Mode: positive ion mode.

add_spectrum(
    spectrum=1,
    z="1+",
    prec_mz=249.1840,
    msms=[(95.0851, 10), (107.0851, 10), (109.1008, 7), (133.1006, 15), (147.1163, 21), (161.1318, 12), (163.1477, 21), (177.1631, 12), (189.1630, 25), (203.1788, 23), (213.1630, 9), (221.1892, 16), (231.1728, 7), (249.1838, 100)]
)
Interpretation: Composition C16H25O2+; not identified further. (p = 1.00). Elutes at 8.9 min.
Annotated peaks: 95.0851: C7H11+ | 107.0851: C8H11+ | 109.1008: C8H13+ | 133.1006: C10H13+ | 147.1163: C11H15+ | 161.1318: C12H17+ (loss of C4H8O2) | 163.1477: C12H19+ (loss of C4H6O2) | 177.1631: C13H21+ (loss of C3H4O2) | 189.1630: C14H21+ (loss of C2H4O2) | 203.1788: C15H23+ (loss of CH2O2) | 213.1630: C16H21+ (loss of 2 H2O) | 221.1892: C15H25O+ (loss of CO) | 231.1728: C16H23O+ (loss of H2O) | 249.1838: precursor

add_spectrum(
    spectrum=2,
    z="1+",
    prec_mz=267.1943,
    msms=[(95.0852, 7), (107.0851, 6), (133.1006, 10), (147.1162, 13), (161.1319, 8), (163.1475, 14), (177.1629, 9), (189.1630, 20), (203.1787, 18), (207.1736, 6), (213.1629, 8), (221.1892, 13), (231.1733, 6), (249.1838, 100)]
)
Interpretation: C16H27O3+; most likely C16H26O3 as [M+H]+. No structure assigned. (p = 0.96). Elutes at 8.9 min.
Annotated peaks: 95.0852: C7H11+ | 107.0851: C8H11+ | 133.1006: C10H13+ | 147.1162: C11H15+ | 161.1319: C12H17+ | 163.1475: C12H19+ | 177.1629: C13H21+ (loss of C3H6O3) | 189.1630: C14H21+ (loss of C2H6O3) | 203.1787: C15H23+ (loss of CH2O2 + H2O) | 207.1736: C14H23O+ (loss of C2H4O2) | 213.1629: C16H21+ (loss of 3 H2O) | 221.1892: C15H25O+ (loss of CH2O2) | 231.1733: C16H23O+ (loss of 2 H2O) | 249.1838: C16H25O2+ (loss of H2O)

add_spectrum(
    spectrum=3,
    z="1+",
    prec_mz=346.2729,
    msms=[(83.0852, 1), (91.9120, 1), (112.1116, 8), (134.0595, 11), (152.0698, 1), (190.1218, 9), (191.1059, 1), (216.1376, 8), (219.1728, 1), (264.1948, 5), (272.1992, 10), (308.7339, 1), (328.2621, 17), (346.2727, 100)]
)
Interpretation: C22H36NO2+; most likely C22H35NO2 as [M+H]+. No structure assigned. (p = 0.98). Elutes at 8.9 min.
Ranked candidates for C22H35NO2 [M+H]+: 24% CC(C)(C)c1cc(C(=O)CNC2CCCCC2)cc(C(C)(C)C)c1O (in silico) | 76% other
Annotated peaks: 83.0852: C6H11+ | 112.1116: C7H14N+ | 134.0595: C8H8NO+ | 152.0698: C8H10NO2+ | 190.1218: C12H16NO+ | 191.1059: C12H15O2+ | 216.1376: C14H18NO+ | 219.1728: C15H23O+ | 264.1948: C16H26NO2+ (loss of C6H10) | 272.1992: C18H26NO+ (loss of C4H10O) | 328.2621: C22H34NO+ (loss of H2O) | 346.2727: precursor

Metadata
Mass spectrometer: Q Exactive
Study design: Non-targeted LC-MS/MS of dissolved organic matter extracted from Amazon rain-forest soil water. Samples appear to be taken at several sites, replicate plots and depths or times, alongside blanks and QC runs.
Run details: method: C18 reverse phase, positive mode, Q Exactive; run type: blank
Title: Soil DOM
